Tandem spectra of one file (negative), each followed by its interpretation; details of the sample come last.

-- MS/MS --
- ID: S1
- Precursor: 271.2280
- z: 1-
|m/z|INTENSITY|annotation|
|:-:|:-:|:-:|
|59.012|1||
|108.020|1||
|109.028|1||
|125.023|1||
|225.222|5|C15H29O- (CH2O2 lost)|
|253.217|1|C16H29O2- (H2O lost)|
|269.212|1||
|271.228|100|precursor|
Result: The ion is C16H31O3-. Class: Fatty Acyls. Confidence 1.00. Collision energy 27.5.

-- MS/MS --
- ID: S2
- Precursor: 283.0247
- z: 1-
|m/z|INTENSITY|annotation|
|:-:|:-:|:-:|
|59.013|3||
|119.013|7||
|121.028|3||
|151.003|3||
|183.044|5||
|211.039|5|C13H7O3- (C2O3 lost)|
|255.030|100||
|256.034|7||
|268.038|12||
|283.025|52|precursor|
Result: Likely formula C15H8O6 ([M-H]-, ion C15H7O6-). Confidence 0.99. Collision energy 27.5.
Ranked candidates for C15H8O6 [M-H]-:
  dehydrokaempferol, O=c1c(O)c(-c2c#cc(O)cc2)oc2cc(O)cc(O)c12 (0.11)
  O=C1C=CC(c2oc3cc(O)ccc3c(=O)c2O)=CC1=O (0.07)
  something else (0.82)

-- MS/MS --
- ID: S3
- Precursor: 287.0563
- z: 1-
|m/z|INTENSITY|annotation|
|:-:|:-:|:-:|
|57.033|15||
|83.013|12||
|125.023|100||
|151.003|14||
|152.010|10||
|177.055|18||
|243.066|15|C14H11O4- (CO2 lost)|
|259.061|72|C14H11O5- (CO lost)|
|269.045|13|C15H9O5- (H2O lost)|
|287.056|50|precursor|
Result: Putatively Dihydrokaempferol (C15H12O6, [M-H]-): O=C1c2c(O)cc(O)cc2OC(c2ccc(O)cc2)C1O The isomer Maesopsin (O=C1c2c(O)cc(O)cc2OC1(O)Cc1ccc(O)cc1) fits about as well. Class: Phenylpropanoids and polyketides > Flavonoids. Collision energy 27.5.

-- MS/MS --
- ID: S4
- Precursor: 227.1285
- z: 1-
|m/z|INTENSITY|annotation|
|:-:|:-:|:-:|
|165.128|18|C11H17O- (CH2O3 lost)|
|183.138|100|C11H19O2- (CO2 lost)|
|184.142|8||
|209.118|3||
|227.129|16|precursor|
Result: The ion is C12H19O4-. Class: Fatty Acyls. Confidence 1.00. Collision energy 27.5.

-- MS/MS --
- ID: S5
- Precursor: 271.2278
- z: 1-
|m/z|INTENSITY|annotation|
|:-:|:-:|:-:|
|225.222|5|C15H29O- (CH2O2 lost)|
|253.217|2|C16H29O2- (H2O lost)|
|269.212|1||
|271.228|100|precursor|
Result: The ion is C16H31O3-. Class: Fatty Acyls. Confidence 1.00. Collision energy 27.5.

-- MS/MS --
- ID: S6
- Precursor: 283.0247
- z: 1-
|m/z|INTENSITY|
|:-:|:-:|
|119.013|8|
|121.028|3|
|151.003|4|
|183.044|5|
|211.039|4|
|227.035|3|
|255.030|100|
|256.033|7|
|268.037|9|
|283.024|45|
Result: Likely formula C15H8O6 ([M-H]-, ion C15H7O6-). Confidence 0.99. Collision energy 27.5.
Ranked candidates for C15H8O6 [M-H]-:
  dehydrokaempferol, O=c1c(O)c(-c2c#cc(O)cc2)oc2cc(O)cc(O)c12 (0.11)
  O=C1C=CC(c2oc3cc(O)ccc3c(=O)c2O)=CC1=O (0.07)
  something else (0.82)

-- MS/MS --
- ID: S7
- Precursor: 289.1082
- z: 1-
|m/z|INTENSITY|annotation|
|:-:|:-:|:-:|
|159.045|8|C10H7O2-|
|197.060|36|C13H9O2- (C3H8O3 lost)|
|198.067|8||
|201.055|6||
|201.091|5||
|211.076|7|C14H11O2- (C2H6O3 lost)|
|213.091|100|C14H13O2- (C2H4O3 lost)|
|214.095|8||
|245.118|28|C15H17O3- (CO2 lost)|
|289.108|19|precursor|
Result: Likely formula C16H18O5 ([M-H]-, ion C16H17O5-). Confidence 0.99. Collision energy 27.5.

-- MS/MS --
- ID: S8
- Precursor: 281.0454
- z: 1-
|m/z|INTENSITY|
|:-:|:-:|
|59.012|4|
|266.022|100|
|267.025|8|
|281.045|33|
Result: Likely formula C16H10O5 ([M-H]-, ion C16H9O5-). Confidence 0.99. Collision energy 27.5.
Ranked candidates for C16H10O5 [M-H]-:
  9-O-Methylcoumestrol, COc1ccc2c(c1)oc1c3ccc(O)cc3oc(=O)c21 (0.18)
  something else (0.82)

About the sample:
Source given for the study: Wisteria sinensis
Acquired on: Q Exactive
Data set: Reference metabolome of Wisteria sinensis, several tissues, redundant spectra removed
